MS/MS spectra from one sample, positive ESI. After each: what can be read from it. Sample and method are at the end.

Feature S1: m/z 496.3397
{"peak_list": [[56.0499, 972, "C3H6N+"], [57.0703, 265], [58.0654, 470, "C3H8N+"], [60.0811, 2325, "C3H10N+"], [71.0731, 4680], [86.0965, 9741, "C5H12N+"], [98.9843, 7749, "H4O4P+"], [104.1071, 939, "C5H14NO+"], [125.0000, 6460, "C2H6O4P+"], [184.0736, 10000, "C5H15NO4P+"], [496.3404, 8291, "C24H51NO7P+ precursor"]]}
ID: lysophosphatidylcholine; LPC 16:0; C24H50NO7P; [M+H]+. Observed at 9.0 min. Collision energy 53.

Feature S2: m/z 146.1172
{"peak_list": [[56.0499, 362], [60.0560, 2405], [68.0497, 241], [69.0337, 1870, "C4H5O+ (loss of C3H11NO)"], [83.0604, 350], [86.0602, 9008, "C4H8NO+ (loss of C3H8O)"], [87.0442, 10000, "C4H7O2+ (loss of C3H9N)"], [104.0707, 1994, "C4H10NO2+ (loss of C3H6)"], [111.0554, 1079], [128.0820, 1318], [129.0660, 329], [146.1165, 518, "C7H16NO2+ precursor"]]}
ID: Ion formula C7H16NO2+; adduct and structure open. Estimated probability 1.00. Observed at 9.5 min. Collision energy 53.

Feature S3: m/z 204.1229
{"peak_list": [[57.0339, 395, "C3H5O+ (loss of C6H13NO3)"], [60.0811, 1009, "C3H10N+ protonated trimethylamine"], [84.0810, 328, "C5H10N+ (loss of C4H8O4)"], [85.0285, 10000, "C4H5O2+ acylcarnitine marker"], [144.1023, 291, "C7H14NO2+ (loss of C2H4O2)"], [145.0497, 672, "C6H9O4+ (loss of C3H9N)"], [204.1232, 2939, "C9H18NO4+ precursor"]]}
ID: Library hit: Acetylcarnitine; C9H17NO4; [M+H]+; CC(=O)OC(CC(=O)[O-])C[N+](C)(C)C. Compound class: Lipids and lipid-like molecules / Fatty Acyls. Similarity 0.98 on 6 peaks. Observed at 9.5 min. Collision energy 53.

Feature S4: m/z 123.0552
{"peak_list": [[53.0389, 373, "C4H5+ (loss of C2H2N2O)"], [78.0338, 220, "C5H4N+ (loss of CH3NO)"], [80.0495, 4663, "C5H6N+ (loss of HNCO)"], [95.0606, 208], [96.0445, 1418, "C5H6NO+ (loss of HCN)"], [123.0554, 10000, "C6H7N2O+ precursor"]]}
ID: Level 2: Nicotinamide | C6H6N2O | [M+H]+ | NC(=O)c1cccnc1. (Organoheterocyclic compounds / Pyridines and derivatives). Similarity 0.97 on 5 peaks. Observed at 9.2 min. Collision energy 53.

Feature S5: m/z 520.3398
{"peak_list": [[56.0499, 1086, "C3H6N+"], [58.0391, 320], [58.0654, 477, "C3H8N+"], [60.0811, 2183, "C3H10N+"], [71.0731, 4849], [86.0965, 10000, "C5H12N+"], [87.0997, 498], [98.9843, 8115, "H4O4P+"], [100.9887, 293], [104.1071, 870, "C5H14NO+"], [125.0000, 6489, "C2H6O4P+"], [184.0735, 8584, "C5H15NO4P+"], [185.0770, 411], [186.0780, 348]]}
ID: LPC 18:2, C26H50NO7P, [M+H]+; lysophosphatidylcholine by its class-specific fragments. Observed at 8.9 min. Collision energy 53.

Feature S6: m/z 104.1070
{"peak_list": [[58.0655, 828, "C3H8N+ (loss of C2H6O)"], [59.0733, 179], [60.0811, 3191, "C3H10N+ (loss of C2H4O)"], [104.1071, 10000, "C5H14NO+ precursor"]]}
ID: Ion formula C5H14NO+; adduct and structure open. Class: Organonitrogen compounds. May be an in-source fragment. Estimated probability 1.00. Observed at 9.0 min. Collision energy 53.

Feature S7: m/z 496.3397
{"peak_list": [[56.0499, 1311, "C3H6N+"], [57.0702, 444, "C4H9+"], [58.0654, 693, "C3H8N+"], [60.0811, 3037, "C3H10N+"], [70.0653, 476, "C4H8N+"], [71.0731, 4084], [86.0965, 7759, "C5H12N+"], [98.9843, 4998, "H4O4P+"], [104.1071, 6230, "C5H14NO+"], [125.0000, 4028, "C2H6O4P+"], [126.1280, 216], [184.0735, 4956, "C5H15NO4P+"], [474.8254, 189], [496.3410, 10000, "C24H51NO7P+ precursor"]]}
ID: Level 3: LPC 16:0 | C24H50NO7P | [M+H]+. Observed at 9.4 min. Collision energy 53.

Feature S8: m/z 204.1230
{"peak_list": [[57.0339, 371, "C3H5O+ (loss of C6H13NO3)"], [60.0811, 1021, "C3H10N+ protonated trimethylamine"], [84.0810, 221, "C5H10N+ (loss of C4H8O4)"], [85.0285, 10000, "C4H5O2+ acylcarnitine marker"], [145.0497, 580, "C6H9O4+ (loss of C3H9N)"], [204.1233, 3140, "C9H18NO4+ precursor"]]}
ID: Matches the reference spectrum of Acetylcarnitine. Formula C9H17NO4, ion [M+H]+, structure CC(=O)OC(CC(=O)[O-])C[N+](C)(C)C. Belongs to Lipids and lipid-like molecules > Fatty Acyls. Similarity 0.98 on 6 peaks. Observed at 9.1 min. Collision energy 53.

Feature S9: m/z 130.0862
{"peak_list": [[57.0704, 1089, "C4H9+ (loss of C2H3NO2)"], [58.8990, 307], [60.0560, 429], [68.0499, 370], [70.0655, 609, "C4H8N+ (loss of C2H4O2)"], [71.0129, 6162, "C3H3O2+ (loss of C3H9N)"], [74.0967, 1111, "C4H12N+ (loss of C2O2)"], [84.0447, 518, "C4H6NO+ (loss of C2H6O)"], [84.0809, 10000, "C5H10N+ (loss of CH2O2)"], [87.0044, 789], [88.0394, 7563, "C3H6NO2+ (loss of C3H6)"], [113.9639, 497], [130.0870, 1632, "C6H12NO2+ precursor"]]}
ID: C6H12NO2+; most likely C6H11NO2 as [M+H]+. No structure assigned. Class: Carboxylic acids and derivatives. Estimated probability 0.98. Observed at 9.3 min. Collision energy 53.
Chance of each structure for C6H11NO2 [M+H]+: Pipecolic acid, O=C(O)C1CCCCN1: 33%; 2-iminohexanoic acid, CCCCC(=N)C(=O)O: 4%; other: 63%

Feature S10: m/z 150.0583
{"peak_list": [[56.0499, 9961, "C3H6N+ (loss of C2H6O2S)"], [61.0110, 10000, "C2H5S+ (loss of C3H7NO2)"], [74.0237, 931, "C2H4NO2+ (loss of C3H8S)"], [74.0601, 583, "C3H8NO+ (loss of C2H4OS)"], [87.0264, 1074, "C4H7S+ (loss of CH5NO2)"], [102.0551, 1816, "C4H8NO2+ (loss of CH4S)"], [104.0530, 5835, "C4H10NS+ (loss of CH2O2)"], [133.0319, 4082, "C5H9O2S+ (loss of NH3)"], [150.0582, 827, "C5H12NO2S+ precursor"]]}
ID: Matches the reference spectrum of Methionine. Formula C5H11NO2S, ion [M+H]+, structure CSCCC(N)C(=O)O. Observed at 9.5 min. Collision energy 53.

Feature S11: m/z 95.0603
{"peak_list": [[54.0343, 10000, "C3H4N+ (loss of C2H3N)"], [55.0421, 246]]}
ID: Ion formula C5H7N2+; adduct and structure open. May be an in-source fragment. Estimated probability 1.00. Observed at 8.8 min. Collision energy 53.

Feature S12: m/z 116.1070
{"peak_list": [[55.0546, 211], [56.0499, 688, "C3H6N+ (loss of C3H8O)"], [69.0700, 441, "C5H9+ (loss of CH5NO)"], [70.0653, 4155, "C4H8N+ (loss of C2H6O)"], [71.0130, 284], [81.0699, 285], [83.0729, 326], [88.0394, 214], [98.0966, 10000, "C6H12N+ (loss of H2O)"], [116.1071, 9819, "C6H14NO+ precursor"]]}
ID: Ion formula C6H14NO+; adduct and structure open. Estimated probability 1.00. Observed at 9.0 min. Collision energy 53.

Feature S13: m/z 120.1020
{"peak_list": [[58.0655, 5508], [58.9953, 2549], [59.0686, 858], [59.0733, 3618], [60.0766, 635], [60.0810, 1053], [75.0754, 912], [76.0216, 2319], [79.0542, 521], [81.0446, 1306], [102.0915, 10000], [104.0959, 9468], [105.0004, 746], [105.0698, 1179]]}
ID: Ion formula C5H14NO2+; adduct and structure open. Estimated probability 0.96. Observed at 9.2 min. Collision energy 53.

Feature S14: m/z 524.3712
{"peak_list": [[56.0499, 1053, "C3H6N+"], [57.0702, 227], [58.0654, 470, "C3H8N+"], [60.0811, 2422, "C3H10N+"], [71.0731, 4990], [86.0965, 10000, "C5H12N+"], [98.9843, 7676, "H4O4P+"], [104.1071, 1348, "C5H14NO+"], [125.0000, 6523, "C2H6O4P+"], [184.0735, 9546, "C5H15NO4P+"], [185.0774, 201], [506.3601, 248], [524.3710, 8877, "C26H55NO7P+ precursor"]]}
ID: lysophosphatidylcholine; LPC 18:0; C26H54NO7P; [M+H]+. Observed at 8.9 min. Collision energy 53.

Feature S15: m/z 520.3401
{"peak_list": [[55.0547, 435, "C4H7+"], [56.0499, 1415, "C3H6N+"], [58.0391, 420], [58.0654, 702, "C3H8N+"], [60.0811, 3213, "C3H10N+"], [71.0731, 5327], [86.0965, 10000, "C5H12N+"], [87.0998, 781], [98.9843, 7231, "H4O4P+"], [104.1071, 4070, "C5H14NO+"], [125.0000, 5806, "C2H6O4P+"], [184.0735, 7305, "C5H15NO4P+"], [185.0772, 684], [186.0777, 498]]}
ID: LPC 18:2, C26H50NO7P, [M+H]+; lysophosphatidylcholine by its class-specific fragments. Observed at 9.0 min. Collision energy 53.

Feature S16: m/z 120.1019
{"peak_list": [[52.0185, 490], [58.0655, 2637, "C3H8N+ (loss of C2H6O2)"], [59.0733, 1494], [60.0812, 556, "C3H10N+ (loss of C2H4O2)"], [74.0601, 214], [79.0289, 242], [91.0542, 190], [95.0494, 322], [102.0915, 8833, "C5H12NO+ (loss of H2O)"], [103.0542, 919], [120.1021, 10000, "C5H14NO2+ precursor"]]}
ID: Ion formula C5H14NO2+; adduct and structure open. Estimated probability 1.00. Observed at 9.0 min. Collision energy 53.
Chance of each structure for C5H13NO2 [M+H]+: 1-hydroxy-2-(trimethylazaniumyl)ethanolate, C[N+](C)(C)CC([O-])O: 47%; other: 53%

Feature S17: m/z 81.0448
{"peak_list": [[53.9979, 4397], [54.0342, 10000, "C3H4N+ (loss of HCN)"], [81.0448, 5459, "C4H5N2+ precursor"]]}
ID: C4H5N2+; most likely C4H4N2 as [M+H]+. No structure assigned. Estimated probability 0.90. Observed at 9.1 min. Collision energy 53.
Chance of each structure for C4H4N2 [M+H]+: Pyrimidine, c1cncnc1: 30%; Pyrazine, c1cnccn1: 17%; Succinonitrile, N#CCCC#N: 9%; Pyridazine, c1ccnnc1: 8%; cyclobut-3-ene-1,2-diimine, N=c1ccc1=N: 6%; other: 30%

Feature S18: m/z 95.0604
{"peak_list": [[54.0343, 10000, "C3H4N+ (loss of C2H3N)"], [55.0421, 203]]}
ID: Ion formula C5H7N2+; adduct and structure open. Estimated probability 1.00. Observed at 9.2 min. Collision energy 53.

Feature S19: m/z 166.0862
{"peak_list": [[79.0543, 482, "C6H7+ (*c1ccccc1)"], [91.0544, 706, "C7H7+ benzyl/tropylium"], [93.0700, 505, "C7H9+ (*Cc1ccccc1)"], [95.0493, 885, "C6H7O+ (loss of C3H5NO)"], [103.0543, 4060, "C8H7+ (loss of CH5NO2)"], [105.0449, 302], [107.0491, 259, "C7H7O+ (loss of C2H5NO)"], [120.0809, 10000, "C8H10N+ phenylalanine immonium"], [131.0493, 233], [166.0872, 425, "C9H12NO2+ precursor"]]}
ID: Level 2: Phenylalanine | C9H11NO2 | [M+H]+ | NC(Cc1ccccc1)C(=O)O. Compound class: Carboxylic acids and derivatives. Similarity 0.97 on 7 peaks. Observed at 9.5 min. Collision energy 53.

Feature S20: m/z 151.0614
{"peak_list": [[55.0295, 475, "C2H3N2+ (loss of C4H4N2O)"], [67.0293, 225, "C3H3N2+ (loss of C3H4N2O)"], [69.0449, 246, "C3H5N2+ (loss of C3H2N2O)"], [82.0400, 404, "C3H4N3+ (loss of C3H3NO)"], [87.0044, 222], [92.0004, 354, "C4N2O+•"], [94.0400, 534, "C4H4N3+ (loss of C2H3NO)"], [106.0402, 240, "C5H4N3+ (loss of CH3NO)"], [108.0557, 294, "C5H6N3+ (loss of HNCO)"], [110.0351, 1381, "C4H4N3O+ (loss of C2H3N)"], [113.9638, 313], [124.0506, 286, "C5H6N3O+ (loss of HCN)"], [133.0507, 442, "C6H5N4+ (loss of H2O)"], [151.0617, 10000, "C6H7N4O+ precursor"]]}
ID: Ion formula C6H7N4O+; adduct and structure open. Class: Imidazopyrimidines. Estimated probability 1.00. Observed at 9.0 min. Collision energy 53.

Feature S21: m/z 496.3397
{"peak_list": [[56.0499, 997, "C3H6N+"], [58.0653, 453, "C3H8N+"], [60.0811, 2482, "C3H10N+"], [71.0731, 5049], [72.0764, 928], [86.0965, 9316, "C5H12N+"], [87.0998, 2122], [98.9843, 10000, "H4O4P+"], [104.1070, 1044, "C5H14NO+"], [125.0000, 7163, "C2H6O4P+"], [126.0034, 663], [184.0735, 9819, "C5H15NO4P+"], [185.0769, 2725], [479.3311, 326]]}
ID: Lipid: LPC 16:0 (C24H50NO7P, [M+H]+). Observed at 9.0 min. Collision energy 53.

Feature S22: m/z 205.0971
{"peak_list": [[85.0285, 2974], [86.0318, 1801], [91.0543, 4329, "C7H7+ (loss of C4H6N2O2)"], [115.0544, 3816, "C9H7+ (loss of C2H6N2O2)"], [117.0575, 3013, "C8H7N+•"], [118.0652, 7812, "C8H8N+ (*c1c[nH]c2ccccc12)"], [130.0652, 1516, "C9H8N+ indolylmethyl (quinolinium)"], [132.0810, 1472, "C9H10N+ (*Cc1c[nH]c2ccccc12)"], [142.0653, 1102, "C10H8N+ (loss of CH5NO2)"], [143.0731, 2644, "C10H9N+•"], [144.0810, 1997, "C10H10N+ (loss of CH3NO2)"], [146.0603, 8838, "C9H8NO+ (loss of C2H5NO)"], [159.0921, 1125, "C10H11N2+ tryptophan immonium"], [188.0708, 10000, "C11H10NO2+ (loss of NH3)"]]}
ID: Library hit: Tryptophan; C11H12N2O2; [M+H]+; NC(Cc1c[nH]c2ccccc12)C(=O)O. Compound class: Indoles and derivatives. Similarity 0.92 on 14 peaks. Observed at 8.8 min. Collision energy 53.

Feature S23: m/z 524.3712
{"peak_list": [[56.0499, 1819, "C3H6N+"], [60.0811, 4556, "C3H10N+"], [71.0731, 6182], [72.0764, 1465], [86.0965, 10000, "C5H12N+"], [87.0998, 3003], [98.9843, 7212, "H4O4P+"], [100.9885, 1115], [104.1071, 7266, "C5H14NO+"], [105.1104, 2272], [124.9999, 5005, "C2H6O4P+"], [184.0735, 4824, "C5H15NO4P+"], [185.0770, 1816], [186.0780, 1433]]}
ID: LPC 18:0, C26H54NO7P, [M+H]+; lysophosphatidylcholine by its class-specific fragments. Observed at 9.0 min. Collision energy 53.

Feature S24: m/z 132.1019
{"peak_list": [[69.0701, 780, "C5H9+ (loss of CH5NO2)"], [86.0966, 10000, "C5H12N+ (loss of CH2O2)"], [96.0809, 214], [114.0915, 323], [132.1022, 361, "C6H14NO2+ precursor"]]}
ID: Ion formula C6H14NO2+; adduct and structure open. Class: Carboxylic acids and derivatives. Estimated probability 1.00. Observed at 9.3 min. Collision energy 53.

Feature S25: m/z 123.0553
{"peak_list": [[53.0390, 429, "C4H5+ (loss of C2H2N2O)"], [68.0497, 159, "C4H6N+ (loss of C2HNO)"], [78.0339, 195, "C5H4N+ (loss of CH3NO)"], [80.0496, 5020, "C5H6N+ (loss of HNCO)"], [81.0449, 155], [92.0026, 664], [95.0605, 198], [96.0445, 1567, "C5H6NO+ (loss of HCN)"], [106.0735, 119], [123.0554, 10000, "C6H7N2O+ precursor"]]}
ID: [M+H]+ of Nicotinamide (C6H6N2O); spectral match. NC(=O)c1cccnc1. Class: Pyridines and derivatives. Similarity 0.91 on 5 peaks. Observed at 8.8 min. Collision energy 53.

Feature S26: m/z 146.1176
{"peak_list": [[56.0498, 442, "C3H6N+ (loss of C4H10O2)"], [58.0654, 1036, "C3H8N+ (loss of C4H8O2)"], [60.0811, 4280, "C3H10N+ (loss of C4H6O2)"], [61.0111, 573], [62.9403, 287], [62.9521, 328], [86.0968, 706, "C5H12N+ (loss of C2H4O2)"], [87.0442, 10000, "C4H7O2+ (loss of C3H9N)"], [100.1125, 541, "C6H14N+ (loss of CH2O2)"], [118.0657, 310], [121.0652, 307], [146.1178, 9775, "C7H16NO2+ precursor"]]}
ID: Ion formula C7H16NO2+; adduct and structure open. Estimated probability 1.00. Observed at 9.1 min. Collision energy 53.

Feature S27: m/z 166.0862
{"peak_list": [[53.0389, 211, "C4H5+ (loss of C5H7NO2)"], [79.0543, 431, "C6H7+ (*c1ccccc1)"], [91.0544, 624, "C7H7+ benzyl/tropylium"], [93.0700, 410, "C7H9+ (*Cc1ccccc1)"], [95.0492, 881, "C6H7O+ (loss of C3H5NO)"], [103.0544, 3813, "C8H7+ (loss of CH5NO2)"], [105.0449, 328], [107.0491, 200, "C7H7O+ (loss of C2H5NO)"], [120.0810, 10000, "C8H10N+ phenylalanine immonium"], [131.0492, 232], [166.0853, 242, "C9H12NO2+ precursor"]]}
ID: [M+H]+, C9H11NO2, NC(Cc1ccccc1)C(=O)O, Phenylalanine [level 2]. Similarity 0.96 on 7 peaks. Observed at 9.1 min. Collision energy 53.

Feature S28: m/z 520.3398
{"peak_list": [[56.0499, 1173, "C3H6N+"], [57.9268, 476], [58.0654, 468, "C3H8N+"], [60.0811, 2440, "C3H10N+"], [71.0731, 5015], [72.0764, 832], [86.0965, 10000, "C5H12N+"], [87.0998, 2209], [98.9843, 9663, "H4O4P+"], [104.1071, 870, "C5H14NO+"], [125.0000, 7124, "C2H6O4P+"], [126.0034, 606], [184.0735, 9121, "C5H15NO4P+"], [185.0770, 2158]]}
ID: [M+H]+ of LPC 18:2, C26H50NO7P (rule-based lipid annotation). Observed at 8.9 min. Collision energy 53.

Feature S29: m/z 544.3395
{"peak_list": [[56.0499, 1255, "C3H6N+"], [58.0654, 573, "C3H8N+"], [60.0811, 2372, "C3H10N+"], [61.0845, 277], [71.0731, 5269], [72.0765, 730], [86.0965, 9912, "C5H12N+"], [87.0998, 2012], [98.9843, 10000, "H4O4P+"], [104.1071, 851, "C5H14NO+"], [125.0000, 7114, "C2H6O4P+"], [126.0034, 583], [184.0736, 8579, "C5H15NO4P+"], [185.0771, 1816]]}
ID: Lipid: LPC 20:4 (C28H50NO7P, [M+H]+). Observed at 8.9 min. Collision energy 53.

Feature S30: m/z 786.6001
{"peak_list": [[56.0499, 1277, "C3H6N+"], [58.0654, 462, "C3H8N+"], [60.0811, 2075, "C3H10N+"], [70.0652, 271], [71.0731, 5845], [86.0965, 10000, "C5H12N+"], [98.9843, 8853, "H4O4P+"], [104.1070, 790, "C5H14NO+"], [124.9999, 6182, "C2H6O4P+"], [140.0109, 229], [184.0735, 6812, "C5H15NO4P+"], [786.6005, 6260, "C44H85NO8P+ precursor"]]}
ID: phosphatidylcholine; PC 36:2; C44H84NO8P; [M+H]+. Observed at 8.8 min. Collision energy 53.

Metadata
Source: Mus musculus
Acquired on: Thermo Q Exactive Orbitrap
Sample: time: 4 h after injection; treatment: vehicle (saline); material: duodenum intestinal content; treatment group: Vehicle; chromatography: HILIC; Merck SeQuant ZIC-HILIC (150 x 2.1 mm, 5 µm); sample source: Intestinal content
Data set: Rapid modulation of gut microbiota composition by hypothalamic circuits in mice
